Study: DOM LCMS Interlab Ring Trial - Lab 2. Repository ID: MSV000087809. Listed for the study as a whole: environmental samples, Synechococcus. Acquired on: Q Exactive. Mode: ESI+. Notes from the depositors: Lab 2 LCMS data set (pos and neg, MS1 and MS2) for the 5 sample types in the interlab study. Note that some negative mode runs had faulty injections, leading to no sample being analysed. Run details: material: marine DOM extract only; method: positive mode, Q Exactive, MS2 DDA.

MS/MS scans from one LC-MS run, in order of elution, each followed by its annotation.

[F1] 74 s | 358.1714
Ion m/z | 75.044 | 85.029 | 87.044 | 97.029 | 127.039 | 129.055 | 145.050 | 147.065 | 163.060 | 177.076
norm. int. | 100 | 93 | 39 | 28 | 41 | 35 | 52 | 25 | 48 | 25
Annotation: Ion C13H28NO10+, likely [M+NH4]+ of C13H24O10; structure open.
Peak formulas, by exact mass: m/z 177.076 C7H13O5+ (C6H15NO5 lost) | m/z 163.060 C6H11O5+ (C7H17NO5 lost) | m/z 147.065 C6H11O4+ | m/z 145.050 C6H9O4+ | m/z 129.055 C6H9O3+ | m/z 127.039 C6H7O3+ | m/z 97.029 C5H5O2+ | m/z 87.044 C4H7O2+ | m/z 85.029 C4H5O2+ | m/z 75.044 C3H7O2+

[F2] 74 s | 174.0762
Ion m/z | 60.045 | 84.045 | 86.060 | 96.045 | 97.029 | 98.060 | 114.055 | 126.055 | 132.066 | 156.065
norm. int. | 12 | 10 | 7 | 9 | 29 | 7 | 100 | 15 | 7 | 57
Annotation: Composition C7H12NO4+; not identified further.
Peak formulas, by exact mass: m/z 156.065 C7H10NO3+ (H2O lost) | m/z 132.066 C5H10NO3+ (C2H2O lost) | m/z 126.055 C6H8NO2+ (CH4O2 lost) | m/z 114.055 C5H8NO2+ (C2H4O2 lost) | m/z 98.060 C5H8NO+ (C2H4O3 lost) | m/z 97.029 C5H5O2+ (C2H7NO2 lost) | m/z 96.045 C5H6NO+ (C2H6O3 lost) | m/z 86.060 C4H8NO+ (C3H4O3 lost) | m/z 84.045 C4H6NO+ (C3H6O3 lost) | m/z 60.045 C2H6NO+ (C5H6O3 lost)

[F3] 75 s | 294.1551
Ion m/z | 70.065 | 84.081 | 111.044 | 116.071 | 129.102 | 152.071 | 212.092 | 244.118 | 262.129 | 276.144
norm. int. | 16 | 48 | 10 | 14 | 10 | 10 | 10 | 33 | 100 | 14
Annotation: Ion C12H24NO7+, likely [M+H]+ of C12H23NO7; structure open. Likely class: Organooxygen compounds.
Peak formulas, by exact mass: m/z 276.144 C12H22NO6+ (H2O lost) | m/z 262.129 C11H20NO6+ (CH4O lost) | m/z 244.118 C11H18NO5+ (CH6O2 lost) | m/z 212.092 C10H14NO4+ (C2H10O3 lost) | m/z 152.071 C8H10NO2+ (C4H14O5 lost) | m/z 116.071 C5H10NO2+ (C7H14O5 lost) | m/z 111.044 C6H7O2+ (C6H17NO5 lost) | m/z 84.081 C5H10N+ | m/z 70.065 C4H8N+

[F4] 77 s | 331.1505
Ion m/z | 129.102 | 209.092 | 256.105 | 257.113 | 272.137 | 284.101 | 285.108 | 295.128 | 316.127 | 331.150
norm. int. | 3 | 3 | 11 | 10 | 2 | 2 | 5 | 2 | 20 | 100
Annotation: Ion C14H23N2O7+, likely [M+H]+ of C14H22N2O7; structure open. Likely class: Carboxylic acids and derivatives.
Peak formulas, by exact mass: m/z 331.150 C14H23N2O7+ precursor | m/z 316.127 C13H20N2O7+• | m/z 295.128 C14H19N2O5+ (2 H2O lost) | m/z 285.108 C12H17N2O6+ (C2H6O lost) | m/z 284.101 C12H16N2O6+• | m/z 257.113 C11H17N2O5+ (C3H6O2 lost) | m/z 256.105 C11H16N2O5+• | m/z 209.092 C10H13N2O3+ (C4H10O4 lost) | m/z 129.102 C6H13N2O+

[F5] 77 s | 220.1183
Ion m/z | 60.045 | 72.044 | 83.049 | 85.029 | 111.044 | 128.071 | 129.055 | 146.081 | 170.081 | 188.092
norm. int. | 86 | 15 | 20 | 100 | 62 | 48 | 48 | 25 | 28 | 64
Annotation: Ion C9H18NO5+, likely [M+H]+ of C9H17NO5; structure open. Likely class: Organooxygen compounds.
Peak formulas, by exact mass: m/z 188.092 C8H14NO4+ (CH4O lost) | m/z 170.081 C8H12NO3+ (CH6O2 lost) | m/z 146.081 C6H12NO3+ (C3H6O2 lost) | m/z 129.055 C6H9O3+ (C3H9NO2 lost) | m/z 128.071 C6H10NO2+ (C3H8O3 lost) | m/z 111.044 C6H7O2+ (C3H11NO3 lost) | m/z 85.029 C4H5O2+ (C5H13NO3 lost) | m/z 83.049 C5H7O+ (C4H11NO4 lost) | m/z 72.044 C3H6NO+ (C6H12O4 lost) | m/z 60.045 C2H6NO+ (C7H12O4 lost)

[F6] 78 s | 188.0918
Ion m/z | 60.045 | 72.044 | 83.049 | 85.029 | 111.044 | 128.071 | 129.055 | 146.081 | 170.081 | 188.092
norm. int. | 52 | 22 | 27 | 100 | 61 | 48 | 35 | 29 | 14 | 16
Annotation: Composition C8H14NO4+; not identified further. May be an in-source fragment.
Peak formulas, by exact mass: m/z 188.092 C8H14NO4+ precursor | m/z 170.081 C8H12NO3+ (H2O lost) | m/z 146.081 C6H12NO3+ (C2H2O lost) | m/z 129.055 C6H9O3+ (C2H5NO lost) | m/z 128.071 C6H10NO2+ (C2H4O2 lost) | m/z 111.044 C6H7O2+ (C2H7NO2 lost) | m/z 85.029 C4H5O2+ (C4H9NO2 lost) | m/z 83.049 C5H7O+ (C3H7NO3 lost) | m/z 72.044 C3H6NO+ (C5H8O3 lost) | m/z 60.045 C2H6NO+ (C6H8O3 lost)

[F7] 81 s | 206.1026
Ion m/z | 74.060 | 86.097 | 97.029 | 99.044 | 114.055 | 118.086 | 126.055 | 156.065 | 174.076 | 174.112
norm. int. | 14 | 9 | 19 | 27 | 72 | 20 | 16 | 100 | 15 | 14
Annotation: Composition C8H16NO5+; not identified further.
Peak formulas, by exact mass: m/z 174.076 C7H12NO4+ (CH4O lost) | m/z 156.065 C7H10NO3+ (CH6O2 lost) | m/z 126.055 C6H8NO2+ (C2H8O3 lost) | m/z 118.086 C5H12NO2+ (C3H4O3 lost) | m/z 114.055 C5H8NO2+ (C3H8O3 lost) | m/z 99.044 C5H7O2+ (C3H9NO3 lost) | m/z 97.029 C5H5O2+ (C3H11NO3 lost) | m/z 86.097 C5H12N+ (C3H4O5 lost) | m/z 74.060 C3H8NO+ (C5H8O4 lost)

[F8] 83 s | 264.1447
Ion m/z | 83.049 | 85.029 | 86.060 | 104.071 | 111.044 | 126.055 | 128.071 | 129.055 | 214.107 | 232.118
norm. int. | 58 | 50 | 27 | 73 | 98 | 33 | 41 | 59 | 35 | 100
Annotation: Ion C11H22NO6+, likely [M+H]+ of C11H21NO6; structure open. Likely class: Organooxygen compounds.
Peak formulas, by exact mass: m/z 232.118 C10H18NO5+ (CH4O lost) | m/z 214.107 C10H16NO4+ (CH6O2 lost) | m/z 129.055 C6H9O3+ (C5H13NO3 lost) | m/z 128.071 C6H10NO2+ (C5H12O4 lost) | m/z 126.055 C6H8NO2+ (C5H14O4 lost) | m/z 111.044 C6H7O2+ (C5H15NO4 lost) | m/z 104.071 C4H10NO2+ (C7H12O4 lost) | m/z 86.060 C4H8NO+ (C7H14O5 lost) | m/z 85.029 C4H5O2+ (C7H17NO4 lost) | m/z 83.049 C5H7O+ (C6H15NO5 lost)

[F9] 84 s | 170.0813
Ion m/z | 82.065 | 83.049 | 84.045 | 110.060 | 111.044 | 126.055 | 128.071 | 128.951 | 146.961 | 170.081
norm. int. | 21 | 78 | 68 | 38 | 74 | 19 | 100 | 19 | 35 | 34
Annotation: Composition C8H12NO3+; not identified further. May be an in-source fragment.
Peak formulas, by exact mass: m/z 170.081 C8H12NO3+ precursor | m/z 128.071 C6H10NO2+ (C2H2O lost) | m/z 126.055 C6H8NO2+ (C2H4O lost) | m/z 111.044 C6H7O2+ (C2H5NO lost) | m/z 110.060 C6H8NO+ (C2H4O2 lost) | m/z 84.045 C4H6NO+ (C4H6O2 lost) | m/z 83.049 C5H7O+ (C3H5NO2 lost) | m/z 82.065 C5H8N+ (C3H4O3 lost)

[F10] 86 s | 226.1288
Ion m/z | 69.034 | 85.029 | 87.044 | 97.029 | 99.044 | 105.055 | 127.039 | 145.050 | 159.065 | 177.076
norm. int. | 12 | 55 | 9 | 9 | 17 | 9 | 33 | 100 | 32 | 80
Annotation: Ion C8H20NO6+, likely [M+NH4]+ of C8H16O6; structure open.
Peak formulas, by exact mass: m/z 177.076 C7H13O5+ (CH7NO lost) | m/z 159.065 C7H11O4+ (CH9NO2 lost) | m/z 145.050 C6H9O4+ (C2H11NO2 lost) | m/z 127.039 C6H7O3+ (C2H13NO3 lost) | m/z 105.055 C4H9O3+ (C4H11NO3 lost) | m/z 99.044 C5H7O2+ (C3H13NO4 lost) | m/z 97.029 C5H5O2+ (C3H15NO4 lost) | m/z 87.044 C4H7O2+ (C4H13NO4 lost) | m/z 85.029 C4H5O2+ (C4H15NO4 lost) | m/z 69.034 C4H5O+ (C4H15NO5 lost)

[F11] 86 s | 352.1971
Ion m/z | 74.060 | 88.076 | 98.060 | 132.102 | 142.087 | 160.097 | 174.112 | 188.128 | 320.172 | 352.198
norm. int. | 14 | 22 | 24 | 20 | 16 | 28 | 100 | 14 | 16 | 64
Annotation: Ion C15H30NO8+, likely [M+H]+ of C15H29NO8; structure open. Likely class: Organooxygen compounds.
Peak formulas, by exact mass: m/z 352.198 C15H30NO8+ precursor | m/z 320.172 C14H26NO7+ (CH4O lost) | m/z 188.128 C9H18NO3+ (C6H12O5 lost) | m/z 174.112 C8H16NO3+ (C7H14O5 lost) | m/z 160.097 C7H14NO3+ (C8H16O5 lost) | m/z 142.087 C7H12NO2+ | m/z 132.102 C6H14NO2+ | m/z 98.060 C5H8NO+ | m/z 88.076 C4H10NO+ | m/z 74.060 C3H8NO+

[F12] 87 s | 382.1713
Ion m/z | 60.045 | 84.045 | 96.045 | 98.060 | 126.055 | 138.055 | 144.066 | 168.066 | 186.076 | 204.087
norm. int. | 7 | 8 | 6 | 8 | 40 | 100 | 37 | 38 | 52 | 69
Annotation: Ion C15H28NO10+, likely [M+H]+ of C15H27NO10; structure open.
Peak formulas, by exact mass: m/z 204.087 C8H14NO5+ (C7H14O5 lost) | m/z 186.076 C8H12NO4+ (C7H16O6 lost) | m/z 168.066 C8H10NO3+ | m/z 144.066 C6H10NO3+ | m/z 138.055 C7H8NO2+ | m/z 126.055 C6H8NO2+ | m/z 98.060 C5H8NO+ | m/z 96.045 C5H6NO+ | m/z 84.045 C4H6NO+ | m/z 60.045 C2H6NO+

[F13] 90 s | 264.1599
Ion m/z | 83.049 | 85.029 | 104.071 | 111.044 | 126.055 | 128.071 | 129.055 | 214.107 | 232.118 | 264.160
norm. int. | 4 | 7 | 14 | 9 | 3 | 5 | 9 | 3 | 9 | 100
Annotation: Composition C15H22NO3+; not identified further.
Peak formulas, by exact mass: m/z 264.160 C15H22NO3+ precursor | m/z 129.055 C6H9O3+ (C9H13N lost) | m/z 128.071 C6H10NO2+ (C9H12O lost) | m/z 126.055 C6H8NO2+ (C9H14O lost) | m/z 111.044 C6H7O2+ (C9H15NO lost) | m/z 104.071 C4H10NO2+ (C11H12O lost) | m/z 85.029 C4H5O2+ (C11H17NO lost) | m/z 83.049 C5H7O+ (C10H15NO2 lost)

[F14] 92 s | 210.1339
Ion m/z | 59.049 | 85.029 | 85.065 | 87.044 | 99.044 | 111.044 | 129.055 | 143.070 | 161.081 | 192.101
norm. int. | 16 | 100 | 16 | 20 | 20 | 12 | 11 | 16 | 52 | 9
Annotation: Ion C8H20NO5+, likely [M+NH4]+ of C8H16O5; structure open. Likely class: Organooxygen compounds.
Peak formulas, by exact mass: m/z 161.081 C7H13O4+ (CH7NO lost) | m/z 143.070 C7H11O3+ (CH9NO2 lost) | m/z 129.055 C6H9O3+ (C2H11NO2 lost) | m/z 111.044 C6H7O2+ (C2H13NO3 lost) | m/z 99.044 C5H7O2+ (C3H13NO3 lost) | m/z 87.044 C4H7O2+ (C4H13NO3 lost) | m/z 85.065 C5H9O+ (C3H11NO4 lost) | m/z 85.029 C4H5O2+ (C4H15NO3 lost) | m/z 59.049 C3H7O+ (C5H13NO4 lost)

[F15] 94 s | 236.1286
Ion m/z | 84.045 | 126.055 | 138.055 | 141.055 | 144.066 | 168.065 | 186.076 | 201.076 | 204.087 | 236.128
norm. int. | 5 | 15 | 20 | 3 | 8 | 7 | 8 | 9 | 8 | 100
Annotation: Composition C13H18NO3+; not identified further.
Peak formulas, by exact mass: m/z 236.128 C13H18NO3+ precursor | m/z 168.065 C8H10NO3+ (C5H8 lost) | m/z 144.066 C6H10NO3+ (C7H8 lost) | m/z 141.055 C7H9O3+ (C6H9N lost) | m/z 138.055 C7H8NO2+ (C6H10O lost) | m/z 126.055 C6H8NO2+ (C7H10O lost) | m/z 84.045 C4H6NO+ (C9H12O2 lost)

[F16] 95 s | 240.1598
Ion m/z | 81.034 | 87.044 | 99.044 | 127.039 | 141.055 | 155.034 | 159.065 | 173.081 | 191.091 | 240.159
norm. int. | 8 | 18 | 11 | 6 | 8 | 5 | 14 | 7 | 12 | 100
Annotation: Composition C13H22NO3+; not identified further.
Peak formulas, by exact mass: m/z 240.159 C13H22NO3+ precursor | m/z 141.055 C7H9O3+ (C6H13N lost) | m/z 127.039 C6H7O3+ (C7H15N lost) | m/z 99.044 C5H7O2+ (C8H15NO lost) | m/z 87.044 C4H7O2+ (C9H15NO lost) | m/z 81.034 C5H5O+ (C8H17NO2 lost)

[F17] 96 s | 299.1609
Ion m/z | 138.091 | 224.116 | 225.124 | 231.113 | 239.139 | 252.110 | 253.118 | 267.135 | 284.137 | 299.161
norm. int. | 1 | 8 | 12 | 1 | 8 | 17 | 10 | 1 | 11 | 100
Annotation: Ion C14H23N2O5+, likely [M+H]+ of C14H22N2O5; structure open. Likely class: Carboxylic acids and derivatives.
Peak formulas, by exact mass: m/z 299.161 C14H23N2O5+ precursor | m/z 284.137 C13H20N2O5+• | m/z 267.135 C13H19N2O4+ (CH4O lost) | m/z 253.118 C12H17N2O4+ (C2H6O lost) | m/z 252.110 C12H16N2O4+• | m/z 239.139 C12H19N2O3+ (C2H4O2 lost) | m/z 231.113 C13H15N2O2+ (CH8O3 lost) | m/z 225.124 C11H17N2O3+ (C3H6O2 lost) | m/z 224.116 C11H16N2O3+• | m/z 138.091 C8H12NO+ (C6H11NO4 lost)

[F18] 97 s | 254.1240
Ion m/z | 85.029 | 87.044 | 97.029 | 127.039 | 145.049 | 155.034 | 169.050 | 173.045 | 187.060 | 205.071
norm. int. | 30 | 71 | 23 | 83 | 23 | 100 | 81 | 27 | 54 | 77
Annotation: Ion C9H20NO7+, likely [M+NH4]+ of C9H16O7; structure open.
Peak formulas, by exact mass: m/z 205.071 C8H13O6+ (CH7NO lost) | m/z 187.060 C8H11O5+ (CH9NO2 lost) | m/z 173.045 C7H9O5+ (C2H11NO2 lost) | m/z 169.050 C8H9O4+ (CH11NO3 lost) | m/z 155.034 C7H7O4+ (C2H13NO3 lost) | m/z 145.049 C6H9O4+ (C3H11NO3 lost) | m/z 127.039 C6H7O3+ (C3H13NO4 lost) | m/z 97.029 C5H5O2+ (C4H15NO5 lost) | m/z 87.044 C4H7O2+ (C5H13NO5 lost) | m/z 85.029 C4H5O2+ (C5H15NO5 lost)

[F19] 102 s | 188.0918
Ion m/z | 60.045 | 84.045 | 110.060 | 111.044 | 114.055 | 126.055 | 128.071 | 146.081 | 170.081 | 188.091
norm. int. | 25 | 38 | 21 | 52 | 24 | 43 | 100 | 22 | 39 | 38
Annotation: Composition C8H14NO4+; not identified further. May be an in-source fragment.
Peak formulas, by exact mass: m/z 188.091 C8H14NO4+ precursor | m/z 170.081 C8H12NO3+ (H2O lost) | m/z 146.081 C6H12NO3+ (C2H2O lost) | m/z 128.071 C6H10NO2+ (C2H4O2 lost) | m/z 126.055 C6H8NO2+ (C2H6O2 lost) | m/z 114.055 C5H8NO2+ (C3H6O2 lost) | m/z 111.044 C6H7O2+ (C2H7NO2 lost) | m/z 110.060 C6H8NO+ (C2H6O3 lost) | m/z 84.045 C4H6NO+ (C4H8O3 lost) | m/z 60.045 C2H6NO+ (C6H8O3 lost)

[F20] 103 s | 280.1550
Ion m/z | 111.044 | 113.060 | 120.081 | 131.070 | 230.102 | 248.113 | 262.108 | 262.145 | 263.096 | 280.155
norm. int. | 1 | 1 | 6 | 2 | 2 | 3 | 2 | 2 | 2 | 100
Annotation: Composition C15H22NO4+; not identified further.
Peak formulas, by exact mass: m/z 280.155 C15H22NO4+ precursor | m/z 262.145 C15H20NO3+ (H2O lost) | m/z 131.070 C6H11O3+ (C9H11NO lost) | m/z 120.081 C8H10N+ (C7H12O4 lost) | m/z 113.060 C6H9O2+ (C9H13NO2 lost) | m/z 111.044 C6H7O2+ (C9H15NO2 lost)
